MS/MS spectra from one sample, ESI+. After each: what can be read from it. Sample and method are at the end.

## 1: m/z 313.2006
81.0701/56 [C6H9+]
93.0700/55 [C7H9+]
95.0856/68 [C7H11+]
99.0804/40 [C6H11O+]
107.0856/68 [C8H11+]
109.1012/44 [C8H13+]
121.1013/58
123.0806/45
125.0598/60 [C7H9O2+ (loss of C10H20O3)]
125.0963/76
153.0911/40 [C9H13O2+ (loss of C8H16O3)]
169.0862/39 [C9H13O3+ (loss of C8H16O2)]
209.1174/100 [C12H17O3+ (loss of C5H12O2)]
277.1798/49 [C17H25O3+ (loss of 2 H2O)]
What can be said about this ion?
The ion is C17H29O5+. Eluted at 2.8 min.

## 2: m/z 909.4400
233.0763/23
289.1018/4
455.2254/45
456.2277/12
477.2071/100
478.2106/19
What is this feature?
Unknown. Eluted at 3.0 min.

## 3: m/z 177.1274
67.0546/11 [C5H7+ (loss of C7H10O)]
79.0544/12 [C6H7+ (loss of C6H10O)]
81.0701/20 [C6H9+ (loss of C6H8O)]
91.0543/20 [C7H7+ (loss of C5H10O)]
93.0700/31 [C7H9+ (loss of C5H8O)]
107.0856/11 [C8H11+ (loss of C4H6O)]
117.0699/16 [C9H9+ (loss of C3H8O)]
131.0857/17 [C10H11+ (loss of C2H6O)]
133.1012/29 [C10H13+ (loss of C2H4O)]
135.1169/10 [C10H15+ (loss of C2H2O)]
149.1327/18 [C11H17+ (loss of CO)]
150.0550/9
159.1170/44 [C12H15+ (loss of H2O)]
177.1275/100 [C12H17O+ (precursor)]
Best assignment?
The ion is C12H17O+. Eluted at 2.9 min.

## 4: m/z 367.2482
71.0859/33
81.0701/37 [C6H9+]
93.0699/38 [C7H9+]
95.0856/43 [C7H11+]
99.0805/35
107.0856/47 [C8H11+]
109.1013/31 [C8H13+]
125.0961/35
133.1013/40 [C10H13+]
141.0910/29
149.0963/46 [C10H13O+]
151.1118/31 [C10H15O+]
275.2003/100 [C18H27O2+ (loss of C3H8O3)]
367.2490/40 [C21H35O5+ (precursor)]
Identity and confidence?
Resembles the [M+H-H2O]+ spectrum of FA 18:2;O3 (m/z 311.2217); the precursor differs by +C3H4O. Ion formula C21H35O5+. The scaffold is a hypothesis. Eluted at 3.0 min.

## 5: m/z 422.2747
55.0548/12 [C4H7+]
67.0546/10 [C5H7+]
83.0858/14 [C6H11+]
97.1013/47 [C7H13+]
107.0857/16 [C8H11+]
125.0963/80
143.1069/14 [C8H15O2+]
153.0912/14 [C9H13O2+]
171.1019/20 [C9H15O3+]
189.1124/100 [C9H17O4+]
227.1281/22 [C12H19O4+ (loss of C8H21NO4)]
369.2280/29 [C20H33O6+ (loss of 2 H2O + NH3)]
387.2385/55 [C20H35O7+ (loss of H2O + NH3)]
388.2420/13
Best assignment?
Likely formula C20H36O8 ([M+NH4]+, ion C20H40NO8+). Eluted at 3.1 min.

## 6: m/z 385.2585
67.0546/26 [C5H7+]
71.0858/21 [C5H11+]
81.0701/17 [C6H9+]
83.0857/18 [C6H11+]
95.0856/100 [C7H11+]
97.1013/25 [C7H13+]
99.0805/20 [C6H11O+]
107.0856/17 [C8H11+]
109.1013/36 [C8H13+]
123.0805/16
125.0962/36
173.1178/17 [C9H17O3+]
189.1123/18 [C9H17O4+ (loss of C12H20O2)]
293.2106/29 [C18H29O3+ (loss of C3H8O3)]
Which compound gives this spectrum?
Best ion formula, uncertain: C21H37O6+. Eluted at 3.0 min.

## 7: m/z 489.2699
81.0701/17 [C6H9+]
97.1013/30 [C7H13+]
107.0856/23 [C8H11+]
121.1012/21
125.0962/53
135.1169/21 [C10H15+]
145.1013/18 [C11H13+]
163.1119/42 [C11H15O+]
189.1123/33 [C9H17O4+]
191.1069/19 [C12H15O2+]
227.1281/100 [C12H19O4+]
245.1383/33 [C12H21O5+]
265.1435/42 [C15H21O4+]
283.1538/24 [C15H23O5+]
What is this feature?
The ion is C24H41O10+. Eluted at 3.0 min.

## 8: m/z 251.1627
81.0701/9 [C6H9+ (loss of C9H14O3)]
93.0700/12 [C7H9+ (loss of C8H14O3)]
95.0856/7 [C7H11+ (loss of C8H12O3)]
99.0441/9
105.0701/6 [C8H9+ (loss of C7H14O3)]
107.0856/10 [C8H11+ (loss of C7H12O3)]
109.0650/7 [C7H9O+ (loss of C8H14O2)]
123.0806/10
133.1014/10 [C10H13+ (loss of C5H10O3)]
145.1014/7 [C11H13+ (loss of C4H10O3)]
147.1170/8 [C11H15+ (loss of C4H8O3)]
151.1117/7 [C10H15O+ (loss of C5H8O2)]
233.1533/13 [C15H21O2+ (loss of H2O)]
251.1622/100 [C15H23O3+ (precursor)]
Which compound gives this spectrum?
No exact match. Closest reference: Dihydroartemisinin, CC1CCC2C(C)C(O)OC3OC4(C)CCC1C32OO4 ([M+H-2H2O]+ 249.1485), shifted by +2.0157 (+H2). That gives C15H23O3+. Probably two more hydrogens (a reduced form); the site is not known. The scaffold is a hypothesis. Eluted at 2.8 min.

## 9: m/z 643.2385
89.0597/9 [C4H9O2+]
107.0492/9 [C7H7O+]
131.0490/8 [C9H7O+]
167.0705/79 [C9H11O3+]
173.0600/15 [C11H9O2+]
181.0497/100 [C9H9O4+]
182.0529/9
191.0704/71 [C11H11O3+]
192.0739/8
225.0766/8 [C11H13O5+]
233.0809/12 [C13H13O4+]
235.0970/8 [C13H15O4+]
263.0914/10 [C14H15O5+]
417.1546/18 [C22H25O8+]
Which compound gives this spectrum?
Likely formula C33H38O13 ([M+H]+, ion C33H39O13+). Likely class: Furanoid lignans. Eluted at 2.8 min.

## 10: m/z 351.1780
67.0546/3 [C5H7+]
81.0700/3 [C6H9+]
93.0700/4 [C7H9+]
95.0856/6 [C7H11+]
99.0441/3 [C5H7O2+]
107.0855/3 [C8H11+]
111.0804/2 [C7H11O+]
119.0857/2 [C9H11+]
121.1013/3
123.0805/3
133.1012/2 [C10H13+]
219.1139/3
333.2053/3
351.1777/100 [C17H28NaO6+ (precursor)]
Which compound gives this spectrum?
Best ion formula, uncertain: C17H28NaO6+. This ion alone may not settle the call. Eluted at 3.0 min.

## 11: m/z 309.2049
93.0700/21 [C7H9+]
95.0856/19 [C7H11+]
99.0441/37 [C5H7O2+]
99.0805/21 [C6H11O+]
107.0856/19 [C8H11+]
109.1013/32 [C8H13+]
123.0805/31
125.0962/25
127.1118/31
205.1225/28 [C13H17O2+ (loss of C5H12O2)]
223.1331/20 [C13H19O3+ (loss of C5H10O)]
273.1848/23
291.1947/44 [C18H27O3+ (loss of H2O)]
309.2030/100 [C18H29O4+ (precursor)]
What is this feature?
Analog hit: FA 18:3;O2 | [M+H-H2O]+ | delta +15.9949 | +O. That gives C18H29O4+. Treat the relationship as a lead only. Eluted at 3.0 min.

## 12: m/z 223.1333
81.0701/59 [C6H9+ (loss of C7H10O3)]
93.0700/31 [C7H9+ (loss of C6H10O3)]
95.0492/39 [C6H7O+ (loss of C7H12O2)]
95.0856/63 [C7H11+ (loss of C6H8O3)]
99.0442/34 [C5H7O2+ (loss of C8H12O)]
107.0856/35 [C8H11+ (loss of C5H8O3)]
121.1012/56
123.0805/37
145.1014/38 [C11H13+ (loss of C2H6O3)]
159.1169/34 [C12H15+ (loss of CH2O2 + H2O)]
163.1120/46 [C11H15O+ (loss of C2H4O2)]
187.1118/71 [C13H15O+ (loss of 2 H2O)]
205.1225/100 [C13H17O2+ (loss of H2O)]
223.1331/82 [C13H19O3+ (precursor)]
What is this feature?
The ion is C13H19O3+. Eluted at 2.8 min.

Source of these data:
Source: Homo sapiens
Mass spectrometer: Q Exactive
Material: oral cavity swab
Extract: ethanol-water (9:1)
Time: day 2
Method: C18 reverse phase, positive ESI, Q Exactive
Keywords: SEED, untargeted metabolomics, fecal
Accession: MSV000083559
